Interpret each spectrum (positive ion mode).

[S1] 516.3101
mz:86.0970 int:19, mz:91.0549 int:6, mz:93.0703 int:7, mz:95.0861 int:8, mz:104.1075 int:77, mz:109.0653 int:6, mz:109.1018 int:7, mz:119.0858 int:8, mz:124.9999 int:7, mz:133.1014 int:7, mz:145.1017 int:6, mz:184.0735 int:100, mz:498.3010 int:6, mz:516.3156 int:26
Lipid: LPC 18:4 (C26H46NO7P, [M+H]+). Observed at 9.6 min.
Assigned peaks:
m/z 516.3156 C26H47NO7P+ precursor
m/z 498.3010 C26H45NO6P+ loss of H2O
m/z 184.0735 C5H15NO4P+
m/z 145.1017 C11H13+
m/z 124.9999 C2H6O4P+
m/z 119.0858 C9H11+
m/z 109.1018 C8H13+
m/z 109.0653 C7H9O+
m/z 104.1075 C5H14NO+
m/z 95.0861 C7H11+
m/z 93.0703 C7H9+
m/z 91.0549 C7H7+
m/z 86.0970 C5H12N+

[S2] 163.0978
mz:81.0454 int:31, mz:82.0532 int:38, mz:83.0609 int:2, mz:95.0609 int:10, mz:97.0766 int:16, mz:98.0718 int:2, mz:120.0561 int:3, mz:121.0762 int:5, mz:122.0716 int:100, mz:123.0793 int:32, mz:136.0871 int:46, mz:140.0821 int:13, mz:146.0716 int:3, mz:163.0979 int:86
Composition C8H11N4+; not identified further. Observed at 11.3 min.
Assigned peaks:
m/z 163.0979 C8H11N4+ precursor
m/z 136.0871 C7H10N3+ loss of HCN
m/z 123.0793 C6H9N3+•
m/z 122.0716 C6H8N3+ loss of C2H3N
m/z 121.0762 C7H9N2+ loss of CH2N2
m/z 97.0766 C5H9N2+ loss of C3H2N2
m/z 95.0609 C5H7N2+ loss of C3H4N2
m/z 81.0454 C4H5N2+ loss of C4H6N2

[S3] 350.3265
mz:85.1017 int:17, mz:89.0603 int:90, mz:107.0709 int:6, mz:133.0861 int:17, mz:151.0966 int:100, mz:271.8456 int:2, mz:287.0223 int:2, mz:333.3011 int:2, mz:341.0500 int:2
Ion C19H44NO4+, likely [M+NH4]+ of C19H40O4; structure open. Observed at 11.1 min.
Structure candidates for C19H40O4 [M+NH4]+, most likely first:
2-[2-(2-tridecoxyethoxy)ethoxy]ethanol, CCCCCCCCCCCCCOCCOCCOCCO, p=0.50
2-[2-(2-tridecan-2-yloxyethoxy)ethoxy]ethanol, CCCCCCCCCCCC(C)OCCOCCOCCO, p=0.09
something else, p=0.41
Assigned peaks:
m/z 151.0966 C6H15O4+ loss of C13H29N
m/z 107.0709 C4H11O3+
m/z 85.1017 C6H13+

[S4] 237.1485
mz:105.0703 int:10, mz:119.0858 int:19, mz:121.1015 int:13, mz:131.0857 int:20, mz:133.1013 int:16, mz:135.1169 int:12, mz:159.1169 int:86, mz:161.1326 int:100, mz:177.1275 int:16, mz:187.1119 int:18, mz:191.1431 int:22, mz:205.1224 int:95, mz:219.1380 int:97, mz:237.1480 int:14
Ion C14H21O3+, likely [M+H]+ of C14H20O3; structure open. Observed at 9.5 min.
Assigned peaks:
m/z 237.1480 C14H21O3+ precursor
m/z 219.1380 C14H19O2+ loss of H2O
m/z 205.1224 C13H17O2+ loss of CH4O
m/z 191.1431 C13H19O+ loss of CH2O2
m/z 187.1119 C13H15O+ loss of CH6O2
m/z 177.1275 C12H17O+ loss of C2H4O2
m/z 161.1326 C12H17+ loss of C2H4O3
m/z 159.1169 C12H15+ loss of C2H6O3
m/z 135.1169 C10H15+ loss of C4H6O3
m/z 131.0857 C10H11+ loss of C4H10O3
m/z 121.1015 C9H13+ loss of C5H8O3
m/z 119.0858 C9H11+ loss of C5H10O3
m/z 105.0703 C8H9+ loss of C6H12O3

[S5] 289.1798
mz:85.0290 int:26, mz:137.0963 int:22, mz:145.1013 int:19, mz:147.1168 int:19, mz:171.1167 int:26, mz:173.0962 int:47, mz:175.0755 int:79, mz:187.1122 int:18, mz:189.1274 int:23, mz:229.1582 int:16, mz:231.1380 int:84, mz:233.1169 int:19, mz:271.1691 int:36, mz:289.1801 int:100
Composition C18H25O3+; not identified further. Class: Prenol lipids. Observed at 9.5 min.
Assigned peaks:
m/z 289.1801 C18H25O3+ precursor
m/z 231.1380 C15H19O2+ loss of C3H6O
m/z 189.1274 C13H17O+ loss of C5H8O2
m/z 187.1122 C13H15O+ loss of C5H10O2
m/z 175.0755 C11H11O2+ loss of C7H14O
m/z 173.0962 C12H13O+ loss of C6H12O2
m/z 171.1167 C13H15+ loss of C5H10O3
m/z 147.1168 C11H15+ loss of C7H10O3
m/z 145.1013 C11H13+ loss of C7H12O3
m/z 137.0963 C9H13O+ loss of C9H12O2
m/z 85.0290 C4H5O2+

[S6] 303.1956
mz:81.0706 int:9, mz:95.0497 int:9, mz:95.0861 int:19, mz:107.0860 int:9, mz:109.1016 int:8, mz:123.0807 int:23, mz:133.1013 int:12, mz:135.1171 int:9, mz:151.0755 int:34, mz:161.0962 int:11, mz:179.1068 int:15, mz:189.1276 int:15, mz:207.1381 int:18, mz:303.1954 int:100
Composition C19H27O3+; not identified further. Observed at 9.6 min.
Assigned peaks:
m/z 303.1954 C19H27O3+ precursor
m/z 207.1381 C13H19O2+ loss of C6H8O
m/z 189.1276 C13H17O+ loss of C6H10O2
m/z 179.1068 C11H15O2+ loss of C8H12O
m/z 161.0962 C11H13O+ loss of C8H14O2
m/z 151.0755 C9H11O2+ loss of C10H16O
m/z 135.1171 C10H15+ loss of C9H12O3
m/z 123.0807 C8H11O+ loss of C11H16O2
m/z 109.1016 C8H13+ loss of C11H14O3
m/z 107.0860 C8H11+ loss of C11H16O3
m/z 95.0861 C7H11+
m/z 95.0497 C6H7O+
m/z 81.0706 C6H9+

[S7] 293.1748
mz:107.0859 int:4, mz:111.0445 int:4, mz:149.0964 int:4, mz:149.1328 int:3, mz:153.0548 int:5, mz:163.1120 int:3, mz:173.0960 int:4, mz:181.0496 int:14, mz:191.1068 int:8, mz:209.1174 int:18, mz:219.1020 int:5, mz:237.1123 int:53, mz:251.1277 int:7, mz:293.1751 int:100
Ion C17H25O4+, likely [M+H]+ of C17H24O4; structure open. Observed at 10.4 min.
Assigned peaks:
m/z 293.1751 C17H25O4+ precursor
m/z 251.1277 C14H19O4+ loss of C3H6
m/z 237.1123 C13H17O4+ loss of C4H8
m/z 219.1020 C13H15O3+ loss of C4H10O
m/z 209.1174 C12H17O3+ loss of C5H8O
m/z 191.1068 C12H15O2+ loss of C5H10O2
m/z 181.0496 C9H9O4+ loss of C8H16
m/z 173.0960 C12H13O+ loss of C5H12O3
m/z 163.1120 C11H15O+ loss of C6H10O3
m/z 153.0548 C8H9O3+ loss of C9H16O
m/z 149.1328 C11H17+ loss of C6H8O4
m/z 149.0964 C10H13O+ loss of C7H12O3
m/z 111.0445 C6H7O2+ loss of C11H18O2
m/z 107.0859 C8H11+ loss of C9H14O4

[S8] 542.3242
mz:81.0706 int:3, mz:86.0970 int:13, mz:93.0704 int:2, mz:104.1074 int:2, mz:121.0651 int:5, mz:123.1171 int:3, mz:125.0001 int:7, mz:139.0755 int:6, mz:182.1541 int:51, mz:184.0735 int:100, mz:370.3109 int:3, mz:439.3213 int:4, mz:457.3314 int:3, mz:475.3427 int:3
Lipid: LPC 20:5 (C28H48NO7P, [M+H]+). Observed at 9.7 min.
Assigned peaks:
m/z 184.0735 C5H15NO4P+
m/z 182.1541 C11H20NO+
m/z 139.0755 C8H11O2+
m/z 125.0001 C2H6O4P+
m/z 121.0651 C8H9O+
m/z 86.0970 C5H12N+

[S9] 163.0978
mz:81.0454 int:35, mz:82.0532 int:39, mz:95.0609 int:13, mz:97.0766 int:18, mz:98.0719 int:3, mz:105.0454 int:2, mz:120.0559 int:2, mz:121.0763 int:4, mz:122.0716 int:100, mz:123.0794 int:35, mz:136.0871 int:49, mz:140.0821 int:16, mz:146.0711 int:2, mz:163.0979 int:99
Composition C8H11N4+; not identified further. Observed at 11.5 min.
Assigned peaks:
m/z 163.0979 C8H11N4+ precursor
m/z 136.0871 C7H10N3+ loss of HCN
m/z 123.0794 C6H9N3+•
m/z 122.0716 C6H8N3+ loss of C2H3N
m/z 121.0763 C7H9N2+ loss of CH2N2
m/z 97.0766 C5H9N2+ loss of C3H2N2
m/z 95.0609 C5H7N2+ loss of C3H4N2
m/z 81.0454 C4H5N2+ loss of C4H6N2

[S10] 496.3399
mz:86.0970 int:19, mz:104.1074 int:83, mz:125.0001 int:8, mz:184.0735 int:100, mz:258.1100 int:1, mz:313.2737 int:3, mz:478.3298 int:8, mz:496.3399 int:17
Level 3: LPC 16:0 | C24H50NO7P | [M+H]+. The spectrum gives chain length, not branching or attachment site. Observed at 10.3 min.
Assigned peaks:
m/z 496.3399 C24H51NO7P+ precursor
m/z 478.3298 C24H49NO6P+ loss of H2O
m/z 184.0735 C5H15NO4P+
m/z 125.0001 C2H6O4P+
m/z 104.1074 C5H14NO+
m/z 86.0970 C5H12N+

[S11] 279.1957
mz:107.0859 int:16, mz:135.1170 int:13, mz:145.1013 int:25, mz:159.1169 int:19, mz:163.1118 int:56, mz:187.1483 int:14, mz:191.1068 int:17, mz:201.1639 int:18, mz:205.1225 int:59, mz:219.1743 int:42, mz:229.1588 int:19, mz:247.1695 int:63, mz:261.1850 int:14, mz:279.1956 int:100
Composition C17H27O3+; not identified further. Observed at 10.2 min.
Assigned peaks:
m/z 279.1956 C17H27O3+ precursor
m/z 261.1850 C17H25O2+ loss of H2O
m/z 247.1695 C16H23O2+ loss of CH4O
m/z 229.1588 C16H21O+ loss of CH6O2
m/z 219.1743 C15H23O+ loss of C2H4O2
m/z 205.1225 C13H17O2+ loss of C4H10O
m/z 201.1639 C15H21+ loss of C2H6O3
m/z 191.1068 C12H15O2+ loss of C5H12O
m/z 187.1483 C14H19+ loss of C3H8O3
m/z 163.1118 C11H15O+ loss of C6H12O2
m/z 159.1169 C12H15+ loss of C5H12O3
m/z 145.1013 C11H13+ loss of C6H14O3
m/z 135.1170 C10H15+ loss of C7H12O3
m/z 107.0859 C8H11+ loss of C9H16O3

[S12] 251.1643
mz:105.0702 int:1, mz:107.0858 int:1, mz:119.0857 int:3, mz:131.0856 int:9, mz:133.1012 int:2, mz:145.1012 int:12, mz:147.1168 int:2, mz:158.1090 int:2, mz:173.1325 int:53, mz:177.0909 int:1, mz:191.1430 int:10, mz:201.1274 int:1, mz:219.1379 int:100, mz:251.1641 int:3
Ion C15H23O3+, likely [M+H]+ of C15H22O3; structure open. Observed at 9.6 min.
Structure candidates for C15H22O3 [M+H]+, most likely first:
C=C1C2CCC(C)(C)C1CCC(=O)C2C(=O)OC, p=0.06
3-(2-adamantyl)-2-(methoxymethyl)prop-2-enoic acid, COCC(=CC1C2CC3CC(C2)CC1C3)C(=O)O, p=0.04
something else, p=0.90
Assigned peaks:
m/z 251.1641 C15H23O3+ precursor
m/z 219.1379 C14H19O2+ loss of CH4O
m/z 191.1430 C13H19O+ loss of C2H4O2
m/z 173.1325 C13H17+ loss of C2H6O3
m/z 145.1012 C11H13+ loss of C4H10O3
m/z 131.0856 C10H11+ loss of C5H12O3

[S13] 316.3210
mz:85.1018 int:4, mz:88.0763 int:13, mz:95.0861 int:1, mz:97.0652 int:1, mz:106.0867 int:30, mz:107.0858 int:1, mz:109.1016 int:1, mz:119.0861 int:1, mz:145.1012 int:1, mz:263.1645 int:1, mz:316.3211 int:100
Composition C19H42NO2+; not identified further. Observed at 9.7 min.
Assigned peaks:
m/z 316.3211 C19H42NO2+ precursor
m/z 85.1018 C6H13+

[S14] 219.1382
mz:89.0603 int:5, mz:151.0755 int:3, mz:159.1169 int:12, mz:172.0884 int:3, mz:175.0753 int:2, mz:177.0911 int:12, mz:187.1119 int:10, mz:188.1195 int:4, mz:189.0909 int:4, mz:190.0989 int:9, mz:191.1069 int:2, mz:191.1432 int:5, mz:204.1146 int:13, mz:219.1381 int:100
Composition C14H19O2+; not identified further. Observed at 9.5 min.
Assigned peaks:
m/z 219.1381 C14H19O2+ precursor
m/z 204.1146 C13H16O2+•
m/z 191.1432 C13H19O+ loss of CO
m/z 191.1069 C12H15O2+ loss of C2H4
m/z 190.0989 C12H14O2+•
m/z 189.0909 C12H13O2+ loss of C2H6
m/z 188.1195 C13H16O+•
m/z 187.1119 C13H15O+ loss of CH4O
m/z 177.0911 C11H13O2+ loss of C3H6
m/z 175.0753 C11H11O2+ loss of C3H8
m/z 172.0884 C12H12O+•
m/z 159.1169 C12H15+ loss of C2H4O2
m/z 151.0755 C9H11O2+ loss of C5H8

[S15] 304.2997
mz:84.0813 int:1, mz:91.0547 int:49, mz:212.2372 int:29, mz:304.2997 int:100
[M]+ of C21H38N: Benzododecinium, CCCCCCCCCCCC[N+](C)(C)Cc1ccccc1, or an isomer much like it. Observed at 10.0 min.
Structure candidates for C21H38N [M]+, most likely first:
Benzododecinium, CCCCCCCCCCCC[N+](C)(C)Cc1ccccc1, p=0.97
something else, p=0.03
Assigned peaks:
m/z 304.2997 C21H38N+ precursor
m/z 212.2372 C14H30N+ loss of C7H8
m/z 91.0547 C7H7+

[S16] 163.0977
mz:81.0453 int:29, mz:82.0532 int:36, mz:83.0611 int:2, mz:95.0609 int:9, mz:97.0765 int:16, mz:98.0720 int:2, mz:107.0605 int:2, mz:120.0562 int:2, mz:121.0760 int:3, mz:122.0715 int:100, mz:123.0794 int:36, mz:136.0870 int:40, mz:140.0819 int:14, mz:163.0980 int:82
Composition C8H11N4+; not identified further. Observed at 11.0 min.
Assigned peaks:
m/z 163.0980 C8H11N4+ precursor
m/z 136.0870 C7H10N3+ loss of HCN
m/z 123.0794 C6H9N3+•
m/z 122.0715 C6H8N3+ loss of C2H3N
m/z 97.0765 C5H9N2+ loss of C3H2N2
m/z 95.0609 C5H7N2+ loss of C3H4N2
m/z 81.0453 C4H5N2+ loss of C4H6N2

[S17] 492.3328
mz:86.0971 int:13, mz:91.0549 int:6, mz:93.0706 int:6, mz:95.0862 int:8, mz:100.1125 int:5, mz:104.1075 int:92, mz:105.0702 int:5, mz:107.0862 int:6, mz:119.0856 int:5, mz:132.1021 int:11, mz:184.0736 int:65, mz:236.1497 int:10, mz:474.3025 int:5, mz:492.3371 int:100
Lipid: LDGTS 18:5 (C28H45NO6, [M+H]+). Observed at 9.6 min.
Assigned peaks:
m/z 492.3371 C28H46NO6+ precursor
m/z 236.1497 C10H22NO5+
m/z 132.1021 C6H14NO2+
m/z 119.0856 C9H11+
m/z 107.0862 C8H11+
m/z 105.0702 C8H9+
m/z 100.1125 C6H14N+
m/z 95.0862 C7H11+
m/z 93.0706 C7H9+
m/z 91.0549 C7H7+

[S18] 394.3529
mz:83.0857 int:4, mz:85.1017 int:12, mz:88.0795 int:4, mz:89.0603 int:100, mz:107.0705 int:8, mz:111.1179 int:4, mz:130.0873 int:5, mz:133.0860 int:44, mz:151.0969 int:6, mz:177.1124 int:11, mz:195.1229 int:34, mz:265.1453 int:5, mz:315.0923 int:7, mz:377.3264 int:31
Ion C21H48NO5+, likely [M+NH4]+ of C21H44O5; structure open. Class: Organooxygen compounds. Observed at 11.1 min.
Structure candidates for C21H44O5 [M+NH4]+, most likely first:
2-[2-[2-(2-tridecoxyethoxy)ethoxy]ethoxy]ethanol, CCCCCCCCCCCCCOCCOCCOCCOCCO, p=0.13
2-[2-[2-(2-tridecan-7-yloxyethoxy)ethoxy]ethoxy]ethanol, CCCCCCC(CCCCCC)OCCOCCOCCOCCO, p=0.06
CCCCCCCCCCCC(C)OCCOCCOCCOCCO (in silico), p=0.04
something else, p=0.77
Assigned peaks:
m/z 377.3264 C21H45O5+ loss of NH3
m/z 195.1229 C8H19O5+ loss of C13H29N
m/z 151.0969 C6H15O4+
m/z 111.1179 C8H15+
m/z 107.0705 C4H11O3+
m/z 85.1017 C6H13+
m/z 83.0857 C6H11+

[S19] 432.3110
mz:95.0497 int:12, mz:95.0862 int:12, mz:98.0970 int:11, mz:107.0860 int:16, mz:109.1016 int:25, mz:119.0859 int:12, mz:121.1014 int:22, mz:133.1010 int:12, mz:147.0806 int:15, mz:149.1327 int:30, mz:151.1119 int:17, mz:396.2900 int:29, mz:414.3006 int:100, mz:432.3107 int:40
Composition C26H42NO4+; not identified further. Observed at 11.4 min.
Assigned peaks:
m/z 432.3107 C26H42NO4+ precursor
m/z 414.3006 C26H40NO3+ loss of H2O
m/z 396.2900 C26H38NO2+ loss of 2 H2O
m/z 151.1119 C10H15O+
m/z 149.1327 C11H17+
m/z 147.0806 C10H11O+
m/z 121.1014 C9H13+
m/z 119.0859 C9H11+
m/z 109.1016 C8H13+
m/z 107.0860 C8H11+
m/z 98.0970 C6H12N+
m/z 95.0862 C7H11+
m/z 95.0497 C6H7O+

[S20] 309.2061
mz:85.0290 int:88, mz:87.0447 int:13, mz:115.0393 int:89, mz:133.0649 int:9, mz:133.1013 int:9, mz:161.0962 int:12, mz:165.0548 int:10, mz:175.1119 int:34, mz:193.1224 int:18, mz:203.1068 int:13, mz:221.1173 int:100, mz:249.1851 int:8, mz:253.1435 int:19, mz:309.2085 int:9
Ion C18H29O4+, likely [M+H]+ of C18H28O4; structure open. Observed at 10.3 min.
Assigned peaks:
m/z 309.2085 C18H29O4+ precursor
m/z 253.1435 C14H21O4+ loss of C4H8
m/z 249.1851 C16H25O2+ loss of C2H4O2
m/z 221.1173 C13H17O3+ loss of C5H12O
m/z 193.1224 C12H17O2+ loss of C6H12O2
m/z 175.1119 C12H15O+ loss of C6H14O3
m/z 165.0548 C9H9O3+ loss of C9H20O
m/z 161.0962 C11H13O+ loss of C7H16O3
m/z 133.0649 C9H9O+ loss of C9H20O3
m/z 115.0393 C5H7O3+ loss of C13H22O
m/z 87.0447 C4H7O2+
m/z 85.0290 C4H5O2+

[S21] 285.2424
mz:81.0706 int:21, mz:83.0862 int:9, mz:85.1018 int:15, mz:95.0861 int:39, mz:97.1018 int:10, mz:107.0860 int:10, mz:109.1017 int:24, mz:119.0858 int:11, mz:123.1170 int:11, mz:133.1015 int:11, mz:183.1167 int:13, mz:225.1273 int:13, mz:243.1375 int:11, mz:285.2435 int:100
Composition C17H33O3+; not identified further. Observed at 10.1 min.
Assigned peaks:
m/z 285.2435 C17H33O3+ precursor
m/z 123.1170 C9H15+ loss of C8H18O3
m/z 119.0858 C9H11+ loss of C8H22O3
m/z 109.1017 C8H13+ loss of C9H20O3
m/z 107.0860 C8H11+ loss of C9H22O3
m/z 97.1018 C7H13+ loss of C10H20O3
m/z 95.0861 C7H11+ loss of C10H22O3
m/z 85.1018 C6H13+
m/z 83.0862 C6H11+
m/z 81.0706 C6H9+

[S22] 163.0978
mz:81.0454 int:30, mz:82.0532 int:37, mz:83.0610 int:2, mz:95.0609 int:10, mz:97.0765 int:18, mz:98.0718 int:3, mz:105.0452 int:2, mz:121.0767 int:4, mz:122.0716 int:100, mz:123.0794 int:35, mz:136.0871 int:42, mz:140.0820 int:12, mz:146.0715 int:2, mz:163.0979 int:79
Composition C8H11N4+; not identified further. Observed at 11.2 min.
Assigned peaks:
m/z 163.0979 C8H11N4+ precursor
m/z 136.0871 C7H10N3+ loss of HCN
m/z 123.0794 C6H9N3+•
m/z 122.0716 C6H8N3+ loss of C2H3N
m/z 121.0767 C7H9N2+ loss of CH2N2
m/z 97.0765 C5H9N2+ loss of C3H2N2
m/z 95.0609 C5H7N2+ loss of C3H4N2
m/z 81.0454 C4H5N2+ loss of C4H6N2

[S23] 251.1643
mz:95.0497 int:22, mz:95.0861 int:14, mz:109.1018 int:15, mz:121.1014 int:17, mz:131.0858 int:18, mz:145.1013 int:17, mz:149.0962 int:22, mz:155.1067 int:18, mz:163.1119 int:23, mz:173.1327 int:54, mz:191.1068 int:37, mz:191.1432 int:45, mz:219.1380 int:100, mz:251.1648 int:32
Ion C15H23O3+, likely [M+H]+ of C15H22O3; structure open. Observed at 9.7 min.
Assigned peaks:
m/z 251.1648 C15H23O3+ precursor
m/z 219.1380 C14H19O2+ loss of CH4O
m/z 191.1432 C13H19O+ loss of C2H4O2
m/z 191.1068 C12H15O2+ loss of C3H8O
m/z 173.1327 C13H17+ loss of C2H6O3
m/z 163.1119 C11H15O+ loss of C4H8O2
m/z 155.1067 C9H15O2+ loss of C6H8O
m/z 149.0962 C10H13O+ loss of C5H10O2
m/z 145.1013 C11H13+ loss of C4H10O3
m/z 131.0858 C10H11+ loss of C5H12O3
m/z 121.1014 C9H13+ loss of C6H10O3
m/z 109.1018 C8H13+ loss of C7H10O3
m/z 95.0861 C7H11+ loss of C8H12O3
m/z 95.0497 C6H7O+ loss of C9H16O2

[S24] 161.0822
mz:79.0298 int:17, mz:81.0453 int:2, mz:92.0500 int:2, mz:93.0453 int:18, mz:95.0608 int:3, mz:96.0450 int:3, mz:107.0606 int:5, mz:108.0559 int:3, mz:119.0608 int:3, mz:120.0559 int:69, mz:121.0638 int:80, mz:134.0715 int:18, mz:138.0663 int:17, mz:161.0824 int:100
Composition C8H9N4+; not identified further. Observed at 11.4 min.
Assigned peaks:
m/z 161.0824 C8H9N4+ precursor
m/z 134.0715 C7H8N3+ loss of HCN
m/z 121.0638 C6H7N3+•
m/z 120.0559 C6H6N3+ loss of C2H3N
m/z 107.0606 C6H7N2+ loss of C2H2N2
m/z 93.0453 C5H5N2+ loss of C3H4N2
m/z 79.0298 C4H3N2+ loss of C4H6N2

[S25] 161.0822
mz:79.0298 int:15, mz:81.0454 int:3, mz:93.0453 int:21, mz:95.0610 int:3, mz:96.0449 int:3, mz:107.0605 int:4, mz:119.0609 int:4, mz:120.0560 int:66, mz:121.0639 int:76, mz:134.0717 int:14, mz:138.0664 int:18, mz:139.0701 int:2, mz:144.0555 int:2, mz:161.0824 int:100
Composition C8H9N4+; not identified further. Observed at 11.2 min.
Assigned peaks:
m/z 161.0824 C8H9N4+ precursor
m/z 134.0717 C7H8N3+ loss of HCN
m/z 121.0639 C6H7N3+•
m/z 120.0560 C6H6N3+ loss of C2H3N
m/z 119.0609 C7H7N2+ loss of CH2N2
m/z 107.0605 C6H7N2+ loss of C2H2N2
m/z 95.0610 C5H7N2+ loss of C3H2N2
m/z 93.0453 C5H5N2+ loss of C3H4N2
m/z 79.0298 C4H3N2+ loss of C4H6N2

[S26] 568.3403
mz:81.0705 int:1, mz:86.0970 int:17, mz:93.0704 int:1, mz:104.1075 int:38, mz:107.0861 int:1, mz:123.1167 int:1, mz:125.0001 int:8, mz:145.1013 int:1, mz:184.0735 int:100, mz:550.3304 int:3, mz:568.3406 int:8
Lipid: LPC 22:6 (C30H50NO7P, [M+H]+). Observed at 10.2 min.
Assigned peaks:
m/z 568.3406 C30H51NO7P+ precursor
m/z 184.0735 C5H15NO4P+
m/z 125.0001 C2H6O4P+
m/z 104.1075 C5H14NO+
m/z 86.0970 C5H12N+

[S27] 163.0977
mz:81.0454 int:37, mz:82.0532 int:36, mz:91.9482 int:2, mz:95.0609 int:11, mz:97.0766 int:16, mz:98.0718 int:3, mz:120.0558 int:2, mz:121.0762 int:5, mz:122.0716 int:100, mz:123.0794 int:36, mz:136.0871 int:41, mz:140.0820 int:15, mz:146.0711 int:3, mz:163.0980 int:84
Composition C8H11N4+; not identified further. Observed at 11.1 min.
Assigned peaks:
m/z 163.0980 C8H11N4+ precursor
m/z 136.0871 C7H10N3+ loss of HCN
m/z 123.0794 C6H9N3+•
m/z 122.0716 C6H8N3+ loss of C2H3N
m/z 121.0762 C7H9N2+ loss of CH2N2
m/z 97.0766 C5H9N2+ loss of C3H2N2
m/z 95.0609 C5H7N2+ loss of C3H4N2
m/z 81.0454 C4H5N2+ loss of C4H6N2

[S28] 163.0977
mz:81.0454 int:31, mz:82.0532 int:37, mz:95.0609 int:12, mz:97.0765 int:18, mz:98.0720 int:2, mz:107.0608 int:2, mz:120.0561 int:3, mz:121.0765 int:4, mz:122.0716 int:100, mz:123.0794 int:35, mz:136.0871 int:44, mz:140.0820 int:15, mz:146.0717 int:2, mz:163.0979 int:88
Composition C8H11N4+; not identified further. Observed at 11.4 min.
Assigned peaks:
m/z 163.0979 C8H11N4+ precursor
m/z 136.0871 C7H10N3+ loss of HCN
m/z 123.0794 C6H9N3+•
m/z 122.0716 C6H8N3+ loss of C2H3N
m/z 121.0765 C7H9N2+ loss of CH2N2
m/z 97.0765 C5H9N2+ loss of C3H2N2
m/z 95.0609 C5H7N2+ loss of C3H4N2
m/z 81.0454 C4H5N2+ loss of C4H6N2

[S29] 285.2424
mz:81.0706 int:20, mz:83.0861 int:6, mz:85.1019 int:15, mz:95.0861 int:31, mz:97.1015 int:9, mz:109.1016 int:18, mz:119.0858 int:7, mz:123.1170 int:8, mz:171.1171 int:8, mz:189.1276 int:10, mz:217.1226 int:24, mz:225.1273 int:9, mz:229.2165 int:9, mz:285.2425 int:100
Composition C17H33O3+; not identified further. Observed at 9.7 min.
Assigned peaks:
m/z 285.2425 C17H33O3+ precursor
m/z 229.2165 C14H29O2+ loss of C3H4O
m/z 123.1170 C9H15+ loss of C8H18O3
m/z 119.0858 C9H11+ loss of C8H22O3
m/z 109.1016 C8H13+ loss of C9H20O3
m/z 97.1015 C7H13+ loss of C10H20O3
m/z 95.0861 C7H11+ loss of C10H22O3
m/z 85.1019 C6H13+
m/z 83.0861 C6H11+
m/z 81.0706 C6H9+

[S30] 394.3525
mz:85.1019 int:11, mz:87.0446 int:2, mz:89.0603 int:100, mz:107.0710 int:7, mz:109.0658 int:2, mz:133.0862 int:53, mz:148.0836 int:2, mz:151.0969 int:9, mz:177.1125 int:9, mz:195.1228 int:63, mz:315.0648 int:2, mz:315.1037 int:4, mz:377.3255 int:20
Ion C21H48NO5+, likely [M+NH4]+ of C21H44O5; structure open. Class: Organooxygen compounds. Observed at 11.0 min.
Structure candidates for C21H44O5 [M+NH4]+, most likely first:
2-[2-[2-(2-tridecoxyethoxy)ethoxy]ethoxy]ethanol, CCCCCCCCCCCCCOCCOCCOCCOCCO, p=0.13
2-[2-[2-(2-tridecan-7-yloxyethoxy)ethoxy]ethoxy]ethanol, CCCCCCC(CCCCCC)OCCOCCOCCOCCO, p=0.06
CCCCCCCCCCCC(C)OCCOCCOCCOCCO (in silico), p=0.04
something else, p=0.77
Assigned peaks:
m/z 195.1228 C8H19O5+ loss of C13H29N
m/z 151.0969 C6H15O4+
m/z 107.0710 C4H11O3+
m/z 85.1019 C6H13+

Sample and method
Source given for the study: environmental samples
Mass spectrometer: Q Exactive
Study design: Dissolved organic matter from seawater collected during a student cruise in the California Current Ecosystem was extracted on PPL cartridges and profiled by LC-MS.
Sample: setting: California Current Ecosystem, open ocean; extract: solid-phase extraction, PPL cartridge; material: seawater dissolved organic matter
Study: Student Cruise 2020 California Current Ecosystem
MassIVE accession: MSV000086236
